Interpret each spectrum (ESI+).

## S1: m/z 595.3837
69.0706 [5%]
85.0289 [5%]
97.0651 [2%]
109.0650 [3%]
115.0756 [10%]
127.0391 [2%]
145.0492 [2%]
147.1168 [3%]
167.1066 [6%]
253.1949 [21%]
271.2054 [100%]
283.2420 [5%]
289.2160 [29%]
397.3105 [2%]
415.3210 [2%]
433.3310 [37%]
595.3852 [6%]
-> Likely formula C33H54O9 ([M+H]+, ion C33H55O9+). Class: Steroids and steroid derivatives. Confidence 0.92. tR 4.7 min.
Peak assignments: 69.0706 C5H9+; 85.0289 C4H5O2+; 115.0756 C6H11O2+; 167.1066 C10H15O2+; 253.1949 C19H25+; 271.2054 C19H27O+; 283.2420 C21H31+; 289.2160 C19H29O2+; 433.3310 C27H45O4+; 595.3852 precursor

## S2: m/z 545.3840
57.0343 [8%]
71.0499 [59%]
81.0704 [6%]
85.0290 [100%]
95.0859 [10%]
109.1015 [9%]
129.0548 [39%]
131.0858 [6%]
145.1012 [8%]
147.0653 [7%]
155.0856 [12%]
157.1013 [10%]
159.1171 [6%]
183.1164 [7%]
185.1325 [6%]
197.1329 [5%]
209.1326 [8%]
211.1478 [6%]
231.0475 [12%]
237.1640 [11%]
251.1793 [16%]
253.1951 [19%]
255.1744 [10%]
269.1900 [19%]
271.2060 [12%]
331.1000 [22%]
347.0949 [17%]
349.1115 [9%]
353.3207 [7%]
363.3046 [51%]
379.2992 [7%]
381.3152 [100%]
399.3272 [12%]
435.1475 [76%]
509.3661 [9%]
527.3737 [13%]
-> Ion formula C33H53O6+; adduct and structure open. Class: Steroids and steroid derivatives. Confidence 0.96. tR 5.0 min.
Peak assignments: 57.0343 C3H5O+; 71.0499 C4H7O+; 81.0704 C6H9+; 85.0290 C4H5O2+; 95.0859 C7H11+; 109.1015 C8H13+; 129.0548 C6H9O3+; 131.0858 C10H11+; 145.1012 C11H13+; 147.0653 C6H11O4+; 155.0856 C12H11+; 157.1013 C12H13+; 159.1171 C12H15+; 183.1164 C14H15+; 185.1325 C14H17+; 197.1329 C15H17+; 209.1326 C16H17+; 211.1478 C16H19+; 237.1640 C18H21+; 251.1793 C19H23+; 253.1951 C19H25+; 255.1744 C18H23O+; 269.1900 C19H25O+; 271.2060 C19H27O+; 353.3207 C26H41+; 363.3046 C27H39+; 379.2992 C27H39O+; 381.3152 C27H41O+; 399.3272 C27H43O2+; 527.3737 C33H51O5+ (loss of H2O)

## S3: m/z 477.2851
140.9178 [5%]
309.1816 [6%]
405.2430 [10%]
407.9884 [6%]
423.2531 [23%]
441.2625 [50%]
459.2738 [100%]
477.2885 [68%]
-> Not annotated. tR 4.8 min.

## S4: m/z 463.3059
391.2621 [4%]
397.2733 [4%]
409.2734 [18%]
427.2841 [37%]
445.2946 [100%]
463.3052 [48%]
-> Ion formula C27H43O6+; adduct and structure open. Class: Steroids and steroid derivatives. Confidence 0.96. tR 4.8 min.
Peak assignments: 391.2621 C27H35O2+ (loss of H8O4); 409.2734 C27H37O3+ (loss of 3 H2O); 427.2841 C27H39O4+ (loss of 2 H2O); 445.2946 C27H41O5+ (loss of H2O); 463.3052 precursor

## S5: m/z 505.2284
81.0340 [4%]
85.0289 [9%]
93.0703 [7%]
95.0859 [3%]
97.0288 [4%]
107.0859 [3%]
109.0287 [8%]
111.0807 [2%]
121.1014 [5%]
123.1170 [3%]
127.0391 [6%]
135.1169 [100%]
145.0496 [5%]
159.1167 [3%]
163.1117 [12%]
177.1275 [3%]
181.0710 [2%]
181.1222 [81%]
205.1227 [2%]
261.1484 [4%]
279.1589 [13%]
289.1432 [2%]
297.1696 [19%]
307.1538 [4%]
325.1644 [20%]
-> Ion formula C23H37O12+; adduct and structure open. Confidence 0.99. tR 4.6 min.
Peak assignments: 85.0289 C4H5O2+; 93.0703 C7H9+; 109.0287 C6H5O2+; 121.1014 C9H13+; 127.0391 C6H7O3+; 135.1169 C10H15+; 145.0496 C6H9O4+; 163.1117 C11H15O+; 181.1222 C11H17O2+; 261.1484 C16H21O3+; 279.1589 C16H23O4+; 297.1696 C16H25O5+; 307.1538 C17H23O5+; 325.1644 C17H25O6+

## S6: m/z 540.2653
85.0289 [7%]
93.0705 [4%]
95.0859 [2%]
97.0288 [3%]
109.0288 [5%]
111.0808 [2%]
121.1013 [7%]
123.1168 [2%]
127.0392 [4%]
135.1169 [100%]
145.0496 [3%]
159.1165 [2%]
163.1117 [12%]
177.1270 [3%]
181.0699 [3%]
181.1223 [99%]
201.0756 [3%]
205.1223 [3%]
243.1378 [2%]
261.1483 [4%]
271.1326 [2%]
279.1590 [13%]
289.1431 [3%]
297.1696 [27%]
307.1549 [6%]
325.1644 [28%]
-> Likely formula C23H38O13 ([M+NH4]+, ion C23H42NO13+). Confidence 0.97. tR 4.7 min.
Peak assignments: 85.0289 C4H5O2+; 93.0705 C7H9+; 109.0288 C6H5O2+; 121.1013 C9H13+; 127.0392 C6H7O3+; 135.1169 C10H15+; 163.1117 C11H15O+; 181.1223 C11H17O2+; 261.1483 C16H21O3+; 279.1590 C16H23O4+; 297.1696 C16H25O5+

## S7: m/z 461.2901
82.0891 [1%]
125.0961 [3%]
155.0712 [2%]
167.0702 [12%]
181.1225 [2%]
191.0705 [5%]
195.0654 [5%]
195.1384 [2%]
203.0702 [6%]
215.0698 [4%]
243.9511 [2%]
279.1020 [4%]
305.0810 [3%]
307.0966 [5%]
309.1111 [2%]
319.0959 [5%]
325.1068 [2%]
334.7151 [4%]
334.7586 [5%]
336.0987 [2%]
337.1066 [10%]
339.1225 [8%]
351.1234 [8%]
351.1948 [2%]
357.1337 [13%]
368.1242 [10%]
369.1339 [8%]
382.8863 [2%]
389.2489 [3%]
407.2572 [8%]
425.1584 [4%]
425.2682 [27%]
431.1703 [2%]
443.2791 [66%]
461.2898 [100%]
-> Ion formula C27H41O6+; adduct and structure open. Confidence 0.99. tR 4.8 min.
Peak assignments: 167.0702 C9H11O3+; 191.0705 C11H11O3+; 195.0654 C10H11O4+; 203.0702 C12H11O3+; 215.0698 C13H11O3+; 389.2489 C27H33O2+ (loss of H8O4); 407.2572 C27H35O3+ (loss of 3 H2O); 425.2682 C27H37O4+ (loss of 2 H2O); 443.2791 C27H39O5+ (loss of H2O); 461.2898 precursor

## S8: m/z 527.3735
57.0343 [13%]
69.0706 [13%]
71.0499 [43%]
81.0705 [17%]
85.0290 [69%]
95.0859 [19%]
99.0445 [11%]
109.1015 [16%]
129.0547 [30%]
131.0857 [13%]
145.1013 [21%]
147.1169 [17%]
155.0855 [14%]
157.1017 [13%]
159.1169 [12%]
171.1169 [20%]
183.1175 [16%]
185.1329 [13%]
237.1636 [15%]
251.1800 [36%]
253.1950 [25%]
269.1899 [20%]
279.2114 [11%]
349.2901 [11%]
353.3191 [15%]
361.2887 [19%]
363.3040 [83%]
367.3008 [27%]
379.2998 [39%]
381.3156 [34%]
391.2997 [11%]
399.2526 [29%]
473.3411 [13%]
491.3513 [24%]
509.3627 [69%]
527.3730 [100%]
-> Ion formula C33H51O5+; adduct and structure open. Confidence 0.99. tR 5.0 min.
Peak assignments: 57.0343 C3H5O+; 69.0706 C5H9+; 71.0499 C4H7O+; 81.0705 C6H9+; 85.0290 C4H5O2+; 95.0859 C7H11+; 99.0445 C5H7O2+; 109.1015 C8H13+; 129.0547 C6H9O3+; 131.0857 C10H11+; 145.1013 C11H13+; 147.1169 C11H15+; 155.0855 C12H11+; 157.1017 C12H13+; 159.1169 C12H15+; 171.1169 C13H15+; 183.1175 C14H15+; 185.1329 C14H17+; 237.1636 C18H21+; 251.1800 C19H23+; 253.1950 C19H25+; 269.1899 C19H25O+; 279.2114 C21H27+; 349.2901 C26H37+; 353.3191 C26H41+; 361.2887 C27H37+; 363.3040 C27H39+; 367.3008 C26H39O+; 379.2998 C27H39O+; 381.3156 C27H41O+; 391.2997 C28H39O+; 399.2526 C25H35O4+; 473.3411 C33H45O2+ (loss of 3 H2O); 491.3513 C33H47O3+ (loss of 2 H2O); 509.3627 C33H49O4+ (loss of H2O); 527.3730 precursor

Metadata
Source: Allium sativum
MS platform: Orbitrap Fusion
Study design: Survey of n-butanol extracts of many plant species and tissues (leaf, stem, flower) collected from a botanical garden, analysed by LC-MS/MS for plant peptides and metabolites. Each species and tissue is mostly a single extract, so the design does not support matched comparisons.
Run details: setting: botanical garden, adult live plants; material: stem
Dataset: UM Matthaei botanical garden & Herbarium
